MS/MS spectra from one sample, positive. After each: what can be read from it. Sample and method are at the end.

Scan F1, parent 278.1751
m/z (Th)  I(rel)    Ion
86.0965   999       C5H12N+ (loss of C11H12O3)
278.1752  673       C16H24NO3+ precursor
168.1385  66        C10H18NO+ (loss of C6H6O2)
87.0999   57
112.0758  57        C6H10NO+ (loss of C10H14O2)
149.0599  52        C9H9O2+ (loss of C7H15NO)
193.0864  38
Best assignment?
Ion formula C16H24NO3+; adduct and structure open. Class: Piperidines. (p = 1.00). Retention 219 s.

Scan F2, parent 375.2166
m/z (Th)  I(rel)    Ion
311.1642  999       C20H23O3+ (loss of C2H8O2)
147.0806  625       C10H11O+
293.1537  581       C20H21O2+ (loss of C2H10O3)
265.1586  550       C19H21O+ (loss of C3H10O4)
161.0597  440       C10H9O2+
283.1692  415       C19H23O2+ (loss of C3H8O3)
375.2162  239       C22H31O5+ precursor
145.1014  231       C11H13+
312.1673  206
121.0650  194       C8H9O+
253.1224  185
329.1749  180       C20H25O4+ (loss of C2H6O)
173.0964  168       C12H13O+
294.1574  146
223.1117  146
225.1273  136       C16H17O+ (loss of C6H14O4)
255.1744  136       C18H23O+ (loss of C4H8O4)
81.0700   127       C6H9+
171.0806  124       C12H11O+
95.0856   119       C7H11+
159.0804  113       C11H11O+
133.1015  112       C10H13+
Which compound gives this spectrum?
Likely formula C22H30O5 ([M+H]+, ion C22H31O5+). (p = 0.97). Retention 223 s.

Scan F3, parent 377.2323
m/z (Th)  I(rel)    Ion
331.1905  999       C20H27O4+ (loss of C2H6O)
332.1939  316
295.1696  223       C20H23O2+ (loss of C2H10O3)
119.0860  136       C9H11+
377.2311  124       C22H33O5+ precursor
277.1589  84        C20H21O+ (loss of C2H12O4)
199.1486  83        C15H19+ (loss of C7H14O5)
145.1014  59        C11H13+
159.1171  58        C12H15+
189.1646  51        C14H21+ (loss of C8H12O5)
93.0701   50        C7H9+
123.0807  49        C8H11O+
95.0855   47        C7H11+
109.0650  46        C7H9O+
135.1174  46        C10H15+
67.0546   46        C5H7+
131.0861  45        C10H11+
181.1912  45
217.1592  44        C15H21O+ (loss of C7H12O4)
273.7394  44
105.0702  42        C8H9+
255.1372  41
Identity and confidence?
Likely formula C22H32O5 ([M+H]+, ion C22H33O5+). (p = 0.90). Retention 229 s.
Possible structures for C22H32O5 [M+H]+ (probability): CCOC1C=C(CCC2(C)C(C)CCC3(C)C(C(=O)O)=CCCC32)C(=O)O1: 20% | C=C1CCC2C(C)(CO)C(O)CCC2(C)C1C=CC1=CC(OCC)OC1=O (in silico): 5% | something else: 75%

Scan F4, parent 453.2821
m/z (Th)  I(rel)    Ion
453.2820  999       C23H42NaO7+ precursor
351.2504  179       C19H36NaO4+ (loss of C4H6O3)
393.2613  118       C21H38NaO5+ (loss of C2H4O2)
375.2504  69        C21H36NaO4+ (loss of C2H6O3)
352.2541  43
251.1787  35
394.2638  26
295.1513  24        C14H24NaO5+ (loss of C9H18O2)
383.2932  22
133.1011  22        C10H13+
55.0547   21        C4H7+
322.8558  19
145.1018  19        C11H13+
325.2525  19
95.0855   19        C7H11+
59.0496   18        C3H7O+
244.0463  18
164.9060  17
213.1643  17        C16H21+
376.2547  17
108.1069  16
365.2829  16
What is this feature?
Likely formula C23H42O7 ([M+Na]+, ion C23H42NaO7+). (p = 0.92). Retention 238 s.

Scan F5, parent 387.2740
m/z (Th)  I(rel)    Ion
295.2266  999       C18H31O3+ (loss of C3H8O3)
277.2160  660       C18H29O2+ (loss of C3H10O4)
296.2306  194
109.1013  145       C8H13+
278.2199  145
67.0545   142       C5H7+
107.0856  137       C8H11+
151.1119  125       C10H15O+
135.1171  117       C10H15+
95.0854   107       C7H11+
71.0858   102       C5H11+
81.0700   102       C6H9+
99.0804   98        C6H11O+
165.1274  97        C11H17O+
125.0963  97        C8H13O+
121.1014  85        C9H13+
79.0544   83        C6H7+
97.1013   79        C7H13+
93.0699   77        C7H9+
147.1170  76        C11H15+
161.1323  74        C12H17+
133.1013  72        C10H13+
What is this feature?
Likely formula C21H38O6 ([M+H]+, ion C21H39O6+). (p = 0.93). Retention 239 s.

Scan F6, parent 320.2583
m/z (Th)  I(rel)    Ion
320.2582  999       C20H34NO2+ precursor
220.2059  324       C15H26N+ (loss of C5H8O2)
101.0597  77        C5H9O2+
221.2095  68
55.0547   58        C4H7+
235.0420  42
182.1178  33        C10H16NO2+ (loss of C10H18)
152.1070  26        C9H14NO+ (loss of C11H20O)
83.0492   23        C5H7O+
275.1751  21
187.0393  19
277.1912  17
86.0965   13        C5H12N+
95.0853   13
124.9502  12
168.1011  11
230.2921  10
266.2837  10
Which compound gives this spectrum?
Ion formula C20H34NO2+; adduct and structure open. (p = 1.00). Retention 240 s.

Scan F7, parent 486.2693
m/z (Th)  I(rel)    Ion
161.0960  999       C11H13O+
165.0911  805       C10H13O2+
137.0963  551       C9H13O+
207.1019  546       C12H15O3+
163.1117  316       C11H15O+
189.0912  286       C12H13O2+
99.0440   183       C5H7O2+
166.0945  147
109.1012  131       C8H13+
143.0856  130       C11H11+
191.1068  126       C12H15O2+
145.1013  123       C11H13+
225.1120  112       C12H17O4+
209.1173  109       C12H17O3+
147.0807  108       C10H11O+
162.0993  100
105.0700  87        C8H9+
133.1015  72        C10H13+
107.0854  72        C8H11+
107.0491  64        C7H7O+
175.1482  61        C13H19+
181.1223  61        C11H17O2+
Best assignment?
Likely formula C24H36O9 ([M+NH4]+, ion C24H40NO9+). (p = 0.92). Retention 241 s.

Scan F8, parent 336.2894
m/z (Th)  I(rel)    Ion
336.2896  999       C21H38NO2+ precursor
60.0448   505       C2H6NO+
83.0492   419       C5H7O+
278.2477  210       C18H32NO+ (loss of C3H6O)
121.1014  161       C9H13+
93.0700   145       C7H9+
81.0700   142       C6H9+
90.9767   139
69.0703   108       C5H9+
119.0859  103       C9H11+
265.7661  95
135.1172  94        C10H15+
100.0758  91        C5H10NO+
95.0855   90        C7H11+
109.1012  88        C8H13+
135.0802  78        C9H11O+
107.0854  74        C8H11+
144.8724  72
73.0817   63
70.0391   59
105.9876  58
60.8892   56
Annotation?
Ion formula C21H38NO2+; adduct and structure open. (p = 0.99). Retention 274 s.

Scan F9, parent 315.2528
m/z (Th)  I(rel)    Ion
95.0856   999       C7H11+
81.0700   800       C6H9+
109.1013  670       C8H13+
83.0856   388       C6H11+
279.2323  360       C18H31O2+ (loss of 2 H2O)
121.1016  308       C9H13+ (loss of C9H22O4)
123.1172  307       C9H15+ (loss of C9H20O4)
97.1014   298       C7H13+
69.0703   277       C5H9+
67.0547   266       C5H7+
161.1329  253       C12H17+ (loss of C6H18O4)
261.2220  224       C18H29O+ (loss of 3 H2O)
93.0701   207       C7H9+
245.2272  186
119.0859  182       C9H11+ (loss of C9H24O4)
179.0708  170
147.1174  168       C11H15+ (loss of C7H20O4)
99.0805   166       C6H11O+
111.1169  163       C8H15+
97.0650   160       C6H9O+
135.1170  152       C10H15+ (loss of C8H20O4)
57.0704   152       C4H9+
Identity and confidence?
Likely formula C18H34O4 ([M+H]+, ion C18H35O4+). (p = 0.77). Retention 276 s.
Possible structures for C18H34O4 [M+H]+ (probability): 18-hydroxy-(9,10)-epoxy-octadecanoate, O=C(O)CCCCCCCC1OC1CCCCCCCCO: 10% | something else: 90%

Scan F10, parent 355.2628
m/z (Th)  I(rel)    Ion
309.2576  999       C23H33+ (loss of CH2O2)
355.2631  680       C24H35O2+ precursor
145.1014  586       C11H13+
149.1327  315       C11H17+
310.2613  295
95.0855   167       C7H11+
90.9766   158
135.1170  148       C10H15+
161.1326  139       C12H17+ (loss of C12H18O2)
337.2529  136       C24H33O+ (loss of H2O)
121.1013  130       C9H13+
147.1171  128       C11H15+
215.1796  127       C16H23+ (loss of C8H12O2)
81.0700   125       C6H9+
109.1012  110       C8H13+
107.0855  110       C8H11+
133.1016  104       C10H13+
201.1644  97        C15H21+ (loss of C9H14O2)
220.9344  93
163.1480  85        C12H19+ (loss of C12H16O2)
199.1487  80        C15H19+ (loss of C9H16O2)
67.0546   76        C5H7+
What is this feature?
Ion formula C24H35O2+; adduct and structure open. Class: Steroids and steroid derivatives. (p = 1.00). Retention 280 s.

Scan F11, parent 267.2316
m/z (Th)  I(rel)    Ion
95.0856   999       C7H11+ (loss of C10H20O2)
81.0700   754       C6H9+ (loss of C11H22O2)
109.1013  731       C8H13+ (loss of C9H18O2)
135.1170  436       C10H15+ (loss of C7H16O2)
67.0545   418       C5H7+
123.1171  320       C9H15+ (loss of C8H16O2)
107.0858  319       C8H11+ (loss of C9H20O2)
83.0856   302       C6H11+ (loss of C11H20O2)
267.2319  272       C17H31O2+ precursor
149.1327  245       C11H17+ (loss of C6H14O2)
121.1015  226       C9H13+ (loss of C8H18O2)
69.0702   218       C5H9+ (loss of C12H22O2)
93.0699   202       C7H9+ (loss of C10H22O2)
97.1013   187       C7H13+ (loss of C10H18O2)
90.9768   171
79.0544   169       C6H7+ (loss of C11H24O2)
71.0494   144       C4H7O+ (loss of C13H24O)
231.2110  143       C17H27+ (loss of 2 H2O)
137.0601  137
55.0547   129       C4H7+
226.2528  126
147.1170  124
Identity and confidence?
Ion formula C17H31O2+; adduct and structure open. (p = 1.00). Retention 285 s.

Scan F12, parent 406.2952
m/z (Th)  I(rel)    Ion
371.2580  999       C24H35O3+ (loss of H2O + NH3)
325.2524  852       C23H33O+ (loss of CH7NO3)
309.2575  538       C23H33+ (loss of CH7NO4)
147.1171  448       C11H15+
373.2741  448
355.2632  410
372.2613  314
326.2558  301
145.1014  294       C11H13+
353.2475  228       C24H33O2+ (loss of 2 H2O + NH3)
389.2685  172       C24H37O4+ (loss of NH3)
337.2524  156
335.2369  137       C24H31O+ (loss of H9NO3)
161.1323  119       C12H17+
391.2834  102
307.2424  99        C23H31+ (loss of CH9NO4)
199.1486  98        C15H19+
149.1327  88        C11H17+
213.1639  81        C16H21+ (loss of C8H19NO4)
390.2724  77
354.2512  73
159.1168  72        C12H15+
Identity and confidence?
Ion formula C24H40NO4+; adduct and structure open. Class: Steroids and steroid derivatives. (p = 1.00). Retention 285 s.

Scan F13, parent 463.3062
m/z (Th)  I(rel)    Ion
271.2055  999       C19H27O+ (loss of C8H16O5)
253.1951  541       C19H25+
289.2162  540       C19H29O2+ (loss of C8H14O4)
119.0858  231       C9H11+
145.1013  155       C11H13+
149.0961  141       C10H13O+
272.2094  134
463.3054  104       C27H43O6+ precursor
120.0888  96
324.0656  83
59.0496   80        C3H7O+
254.1983  80
135.1166  73        C10H15+
159.1166  71        C12H15+
94.0343   68
107.0856  67        C8H11+
99.0441   64        C5H7O2+
161.1334  57        C12H17+
199.0677  57
79.9343   55
138.9997  54
54.9096   46
Annotation?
Likely formula C27H42O6 ([M+H]+, ion C27H43O6+). Class: Steroids and steroid derivatives. (p = 0.95). Retention 292 s.

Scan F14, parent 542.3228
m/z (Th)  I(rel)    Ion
104.1070  999       C5H14NO+
483.2481  211       C23H41NaO7P+ (loss of C3H9N)
86.0965   170       C5H12N+
146.9819  133       C2H5NaO4P+
105.1103  94
299.8549  79
509.4792  62
59.0497   62        C3H7O+
164.8516  56
151.9938  55
56.9104   47
Identity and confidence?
Likely formula C26H50NO7P ([M+Na]+, ion C26H50NNaO7P+). Class: Glycerophospholipids. (p = 0.96). Retention 306 s.

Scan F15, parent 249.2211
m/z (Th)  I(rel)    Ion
95.0855   999       C7H11+ (loss of C10H18O)
81.0700   780       C6H9+ (loss of C11H20O)
249.2211  643       C17H29O+ precursor
67.0545   467       C5H7+ (loss of C12H22O)
109.1013  456       C8H13+ (loss of C9H16O)
121.1015  446       C9H13+ (loss of C8H16O)
135.1170  364       C10H15+ (loss of C7H14O)
93.0699   350       C7H9+ (loss of C10H20O)
83.0856   235       C6H11+ (loss of C11H18O)
149.1325  233       C11H17+ (loss of C6H12O)
107.0856  191       C8H11+ (loss of C9H18O)
69.0702   183       C5H9+ (loss of C12H20O)
123.1168  178       C9H15+ (loss of C8H14O)
147.1171  139       C11H15+ (loss of C6H14O)
96.0889   132
79.0544   128       C6H7+ (loss of C11H22O)
97.1012   125       C7H13+ (loss of C10H16O)
119.0859  120       C9H11+ (loss of C8H18O)
231.2107  118       C17H27+ (loss of H2O)
133.1013  112       C10H13+ (loss of C7H16O)
91.8877   106
163.1480  105       C12H19+ (loss of C5H10O)
Annotation?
Ion formula C17H29O+; adduct and structure open. (p = 1.00). Retention 320 s.

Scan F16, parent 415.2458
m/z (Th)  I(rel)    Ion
415.2456  999       C23H36NaO5+ precursor
119.0857  959       C9H11+
95.0855   654       C7H11+
81.0700   571       C6H9+
67.0545   428       C5H7+
313.2142  391       C19H30NaO2+ (loss of C4H6O3)
115.0368  381       C3H8NaO3+
109.1013  319       C8H13+
90.9767   278
121.1013  252       C9H13+
81.0336   213       C5H5O+
123.1170  212       C9H15+
135.1171  199       C10H15+
145.1015  179       C11H13+
397.3103  178
107.0856  177       C8H11+
97.0648   157       C6H9O+
147.1170  153       C11H15+
111.0441  150       C6H7O2+
220.9343  146
133.1015  143       C10H13+
175.1120  141       C12H15O+
What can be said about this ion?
Likely formula C23H36O5 ([M+Na]+, ion C23H36NaO5+). (p = 0.94). Retention 327 s.

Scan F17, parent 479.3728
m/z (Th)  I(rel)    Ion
165.0912  999       C10H13O2+
205.1227  159       C13H17O2+
81.0700   157       C6H9+
166.0945  102
95.0855   92        C7H11+
109.1014  91        C8H13+
149.0964  74        C10H13O+
69.0702   72        C5H9+
425.3416  60        C29H45O2+ (loss of 3 H2O)
343.2229  59
67.0546   53        C5H7+
119.0859  50        C9H11+
199.1126  50        C14H15O+
137.1329  47        C10H17+
177.0910  47        C11H13O2+
191.1075  46        C12H15O2+
259.0116  44
83.0856   42        C6H11+
67.9088   40
79.8759   40
64.9109   40
243.7787  39
Which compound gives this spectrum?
Likely formula C29H50O5 ([M+H]+, ion C29H51O5+). Class: Prenol lipids. (p = 0.97). Retention 330 s.
Possible structures for C29H50O5 [M+H]+ (probability): Cc1c(C)c2c(c(C)c1O)CCC(C)(CCCC(C)CCCC(C)(O)CCC(O)C(C)(C)O)O2: 30% | Cc1c(C)c2c(c(C)c1O)CCC(C)(CCCC(CO)CCCC(CO)CCCC(C)CO)O2: 12% | CCC(O)C(O)CCC(C)(O)CCCC(C)CCCC1(C)CCc2c(C)c(O)c(C)c(C)c2O1: 6% | something else: 52%

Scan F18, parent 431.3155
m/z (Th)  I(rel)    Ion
271.2056  999       C19H27O+ (loss of C8H16O3)
253.1951  576       C19H25+ (loss of C8H18O4)
90.9767   272
272.2090  234
157.1012  223       C12H13+
413.3047  197       C27H41O3+ (loss of H2O)
121.1013  138       C9H13+
147.1170  133       C11H15+
226.9515  133
159.1169  122       C12H15+
119.0858  121       C9H11+
158.9641  120
254.1983  119
85.0649   99        C5H9O+
109.1014  97        C8H13+
107.0857  97        C8H11+
273.2220  93        C19H29O+ (loss of C8H14O3)
355.2632  86        C24H35O2+ (loss of C3H8O2)
414.3092  84
145.1015  80        C11H13+
255.2112  79        C19H27+ (loss of C8H16O4)
431.3155  79        C27H43O4+ precursor
What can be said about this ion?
Ion formula C27H43O4+; adduct and structure open. Class: Steroids and steroid derivatives. (p = 1.00). Retention 332 s.

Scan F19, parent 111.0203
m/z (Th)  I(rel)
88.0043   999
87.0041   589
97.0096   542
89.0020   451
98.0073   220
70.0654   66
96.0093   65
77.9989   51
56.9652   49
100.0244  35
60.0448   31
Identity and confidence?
Unassigned. Retention 343 s.

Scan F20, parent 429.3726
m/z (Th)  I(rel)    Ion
149.0962  999       C10H13O+
345.2373  334
150.0996  169
151.0751  94        C9H11O2+
346.2405  85
95.0855   69        C7H11+
69.0702   48        C5H9+
91.8890   46
81.0701   46        C6H9+
166.0534  45
109.1013  41        C8H13+
121.1014  34
107.0857  33
67.0546   31
177.0911  31
Which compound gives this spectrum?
Ion formula C29H49O2+; adduct and structure open. Class: Prenol lipids. (p = 0.92). Retention 355 s.
Possible structures for C29H48O2 [M+H]+ (probability): CC(=CCCC(C)CCCC1(C)CCc2c(C)c(O)c(C)c(C)c2O1)CCCC(C)C: 10% | Cc1cc(C)c2c(c1C)OC(C)(CCCC(C)CCCC(C)CCCC1(C)CO1)CC2 (in silico): 3% | something else: 87%

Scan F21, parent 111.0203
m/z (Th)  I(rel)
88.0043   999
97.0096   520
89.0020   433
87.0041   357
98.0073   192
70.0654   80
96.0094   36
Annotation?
Not annotated. Retention 360 s.

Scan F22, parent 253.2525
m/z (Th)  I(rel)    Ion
57.0704   999       C4H9+ (loss of C13H24O)
71.0858   744       C5H11+ (loss of C12H22O)
141.1278  728       C9H17O+ (loss of C8H16)
81.0700   706       C6H9+ (loss of C11H24O)
184.8894  503
123.1169  490       C9H15+ (loss of C8H18O)
95.0855   430       C7H11+ (loss of C10H22O)
253.2529  411       C17H33O+ precursor
97.1012   371       C7H13+ (loss of C10H20O)
109.1014  356       C8H13+ (loss of C9H20O)
67.0547   305       C5H7+ (loss of C12H26O)
69.0703   288       C5H9+ (loss of C12H24O)
83.0857   253       C6H11+ (loss of C11H22O)
235.2424  187       C17H31+ (loss of H2O)
55.0547   166       C4H7+ (loss of C13H26O)
111.1169  140       C8H15+ (loss of C9H18O)
73.0650   129       C4H9O+ (loss of C13H24)
137.1333  120       C10H17+ (loss of C7H16O)
212.2381  112
87.0440   99
131.9559  84
71.0496   83        C4H7O+ (loss of C13H26)
Identity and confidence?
Ion formula C17H33O+; adduct and structure open. Class: Fatty Acyls. (p = 1.00). Retention 366 s.

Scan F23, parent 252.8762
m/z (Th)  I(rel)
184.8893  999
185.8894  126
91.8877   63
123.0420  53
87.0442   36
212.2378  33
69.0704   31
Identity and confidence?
No confident match or formula. Retention 391 s.

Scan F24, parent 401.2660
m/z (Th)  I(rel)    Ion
401.2661  999       C23H38NaO4+ precursor
125.0211  155       C4H6NaO3+
299.2343  26        C19H32NaO+ (loss of C4H6O3)
113.0597  20        C6H9O2+
67.0545   11        C5H7+
341.2446  11        C21H34NaO2+ (loss of C2H4O2)
91.8883   10
184.8894  10
87.0440   10        C4H7O2+
128.9538  10
126.0244  9
121.1013  7         C9H13+
95.0854   7         C7H11+
81.0700   5
109.1012  5
Annotation?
Likely formula C23H38O4 ([M+Na]+, ion C23H38NaO4+). (p = 0.95). Retention 397 s.
Possible structures for C23H38O4 [M+Na]+ (probability): Persenone A, CCCCCC=CCC=CCCCCCC=CC(=O)CC(O)COC(C)=O: 11% | CCC=CC=CC=CCCCCCCCCC1(C)CC(C)(CC(=O)O)OO1: 8% | something else: 81%

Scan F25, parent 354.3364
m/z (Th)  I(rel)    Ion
97.1012   999       C7H13+
69.0702   979       C5H9+
83.0856   942       C6H11+
95.0856   773       C7H11+
81.0701   770       C6H9+
57.0703   610       C4H9+
109.1012  489       C8H13+
71.0859   462       C5H11+
121.1013  364       C9H13+
111.1169  343       C8H15+
55.0547   298       C4H7+
67.0546   291       C5H7+
319.2994  277       C22H39O+ (loss of H2O + NH3)
147.1172  207       C11H15+
82.9451   198
123.1172  198       C9H15+
354.3369  187       C22H44NO2+ precursor
85.1013   187       C6H13+
135.1173  184       C10H15+
107.0857  180       C8H11+
133.1015  176       C10H13+
301.2894  173       C22H37+ (loss of 2 H2O + NH3)
Which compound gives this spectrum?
Ion formula C22H44NO2+; adduct and structure open. (p = 1.00). Retention 402 s.

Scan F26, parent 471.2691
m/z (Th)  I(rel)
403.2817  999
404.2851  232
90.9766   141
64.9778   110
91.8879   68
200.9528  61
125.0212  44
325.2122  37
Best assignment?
No confident match or formula. Retention 405 s.

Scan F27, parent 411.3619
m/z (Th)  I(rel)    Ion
109.1013  999       C8H13+
95.0855   944       C7H11+
121.1013  684       C9H13+
189.1640  682       C14H21+
345.2380  536
175.1485  526       C13H19+
133.1015  488       C10H13+
203.1799  451       C15H23+
81.0700   441       C6H9+
135.1172  413       C10H15+
191.1796  377       C14H23+
163.1480  365       C12H19+
177.1637  363       C13H21+
161.1321  360       C12H17+
123.1170  355       C9H15+
149.1327  353       C11H17+
147.1171  310       C11H15+
119.0858  286       C9H11+
107.0856  264       C8H11+
217.1951  255       C16H25+ (loss of C13H22O)
229.1949  252       C17H25+ (loss of C12H22O)
97.0648   241       C6H9O+
Best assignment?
Ion formula C29H47O+; adduct and structure open. Class: Prenol lipids. (p = 1.00). Retention 405 s.

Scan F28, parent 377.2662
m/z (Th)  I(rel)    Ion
377.2661  999       C21H38NaO4+ precursor
125.0211  194       C4H6NaO3+
90.9766   102
184.8887  72
113.0598  70        C6H9O2+
97.0647   46        C6H9O+
95.0855   37        C7H11+
81.0699   29        C6H9+
158.9641  28
91.8883   26
106.9505  22
295.2627  20        C19H35O2+ (loss of C2H3NaO2)
99.0442   20        C5H7O2+
87.0440   19        C4H7O2+
121.1011  18        C9H13+
242.8477  18
209.2685  18
133.0862  18
57.0339   17        C3H5O+
317.2457  17        C19H34NaO2+ (loss of C2H4O2)
209.2569  15
116.1492  14
Which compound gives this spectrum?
Likely formula C21H38O4 ([M+Na]+, ion C21H38NaO4+). (p = 0.91). Retention 407 s.
Possible structures for C21H38O4 [M+Na]+ (probability): Persenone B, CCCCCCCCCCCCCC=CC(=O)CC(O)COC(C)=O: 43% | something else: 57%

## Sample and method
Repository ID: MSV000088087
